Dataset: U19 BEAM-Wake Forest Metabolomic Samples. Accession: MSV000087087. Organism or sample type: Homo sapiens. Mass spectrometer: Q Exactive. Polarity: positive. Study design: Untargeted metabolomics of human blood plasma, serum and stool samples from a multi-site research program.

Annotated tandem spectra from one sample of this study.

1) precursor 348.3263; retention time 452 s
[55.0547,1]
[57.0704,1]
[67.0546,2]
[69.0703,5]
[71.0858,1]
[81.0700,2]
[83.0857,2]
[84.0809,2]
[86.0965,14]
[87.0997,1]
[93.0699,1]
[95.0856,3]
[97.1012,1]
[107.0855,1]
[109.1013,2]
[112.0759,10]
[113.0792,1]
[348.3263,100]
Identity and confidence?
The ion is C23H42NO+. Class: Piperidines. (p = 1.00).
Peak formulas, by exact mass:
55.0547 C4H7+
57.0704 C4H9+
67.0546 C5H7+
69.0703 C5H9+
71.0858 C5H11+
81.0700 C6H9+
83.0857 C6H11+
84.0809 C5H10N+
86.0965 C5H12N+
93.0699 C7H9+
95.0856 C7H11+
97.1012 C7H13+
107.0855 C8H11+
109.1013 C8H13+
112.0759 C6H10NO+
348.3263 C23H42NO+ (precursor)

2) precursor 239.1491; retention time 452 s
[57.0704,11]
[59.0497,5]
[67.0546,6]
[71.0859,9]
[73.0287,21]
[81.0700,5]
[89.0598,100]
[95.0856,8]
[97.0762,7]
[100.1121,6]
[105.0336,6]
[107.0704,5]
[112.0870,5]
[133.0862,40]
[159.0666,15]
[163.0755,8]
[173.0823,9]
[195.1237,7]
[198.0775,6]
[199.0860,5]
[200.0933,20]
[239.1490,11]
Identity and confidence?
Likely formula C10H22O6 ([M+H]+, ion C10H23O6+). (p = 0.93).
Peak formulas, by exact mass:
57.0704 C4H9+ loss of C6H14O6
59.0497 C3H7O+ loss of C7H16O5
67.0546 C5H7+ loss of C5H16O6
71.0859 C5H11+ loss of C5H12O6
73.0287 C3H5O2+ loss of C7H18O4
81.0700 C6H9+ loss of C4H14O6
89.0598 C4H9O2+ loss of C6H14O4
95.0856 C7H11+ loss of C3H12O6
105.0336 C7H5O+ loss of C3H18O5
107.0704 C4H11O3+ loss of C6H12O3
133.0862 C6H13O3+ loss of C4H10O3
195.1237 C8H19O5+ loss of C2H4O
239.1490 C10H23O6+ (precursor)
Possible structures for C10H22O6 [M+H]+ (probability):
pentaethylene glycol, OCCOCCOCCOCCOCCO: 0.32
other: 0.68

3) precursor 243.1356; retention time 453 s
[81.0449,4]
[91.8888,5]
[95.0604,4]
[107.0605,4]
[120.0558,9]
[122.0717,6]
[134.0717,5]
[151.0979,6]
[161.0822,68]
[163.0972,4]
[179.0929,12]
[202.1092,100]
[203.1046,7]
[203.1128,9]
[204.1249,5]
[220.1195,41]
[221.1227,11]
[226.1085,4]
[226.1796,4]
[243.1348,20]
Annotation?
The ion is C12H15N6+. Another ion of the same compound would help confirm this. (p = 0.97).
Peak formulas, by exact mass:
81.0449 C4H5N2+ loss of C8H10N4
95.0604 C5H7N2+ loss of C7H8N4
107.0605 C6H7N2+ loss of C6H8N4
120.0558 C6H6N3+ loss of C6H9N3
122.0717 C6H8N3+ loss of C6H7N3
134.0717 C7H8N3+ loss of C5H7N3
151.0979 C7H11N4+ loss of C5H4N2
161.0822 C8H9N4+ loss of C4H6N2
163.0972 C8H11N4+ loss of C4H4N2
202.1092 C10H12N5+ loss of C2H3N
203.1046 C9H11N6+ loss of C3H4
204.1249 C10H14N5+ loss of C2HN
226.1085 C12H12N5+ loss of NH3
243.1348 C12H15N6+ (precursor)

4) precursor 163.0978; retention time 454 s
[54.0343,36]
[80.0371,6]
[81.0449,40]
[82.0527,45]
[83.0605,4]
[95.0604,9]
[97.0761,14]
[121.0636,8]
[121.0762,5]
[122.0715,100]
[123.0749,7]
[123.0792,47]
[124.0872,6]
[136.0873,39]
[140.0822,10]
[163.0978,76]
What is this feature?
The ion is C8H11N4+. (p = 1.00).
Peak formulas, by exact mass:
54.0343 C3H4N+ loss of C5H7N3
81.0449 C4H5N2+ loss of C4H6N2
83.0605 C4H7N2+ loss of C4H4N2
95.0604 C5H7N2+ loss of C3H4N2
97.0761 C5H9N2+ loss of C3H2N2
121.0762 C7H9N2+ loss of CH2N2
122.0715 C6H8N3+ loss of C2H3N
123.0792 C6H9N3+•
124.0872 C6H10N3+ loss of C2HN
136.0873 C7H10N3+ loss of HCN
163.0978 C8H11N4+ (precursor)

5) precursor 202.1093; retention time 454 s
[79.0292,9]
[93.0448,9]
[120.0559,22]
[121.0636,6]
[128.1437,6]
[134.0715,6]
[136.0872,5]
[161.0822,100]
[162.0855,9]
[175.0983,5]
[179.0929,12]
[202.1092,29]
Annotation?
The ion is C10H12N5+. (p = 0.99).
Peak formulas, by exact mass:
79.0292 C4H3N2+ loss of C6H9N3
93.0448 C5H5N2+ loss of C5H7N3
120.0559 C6H6N3+ loss of C4H6N2
134.0715 C7H8N3+ loss of C3H4N2
136.0872 C7H10N3+ loss of C3H2N2
161.0822 C8H9N4+ loss of C2H3N
175.0983 C9H11N4+ loss of HCN
202.1092 C10H12N5+ (precursor)
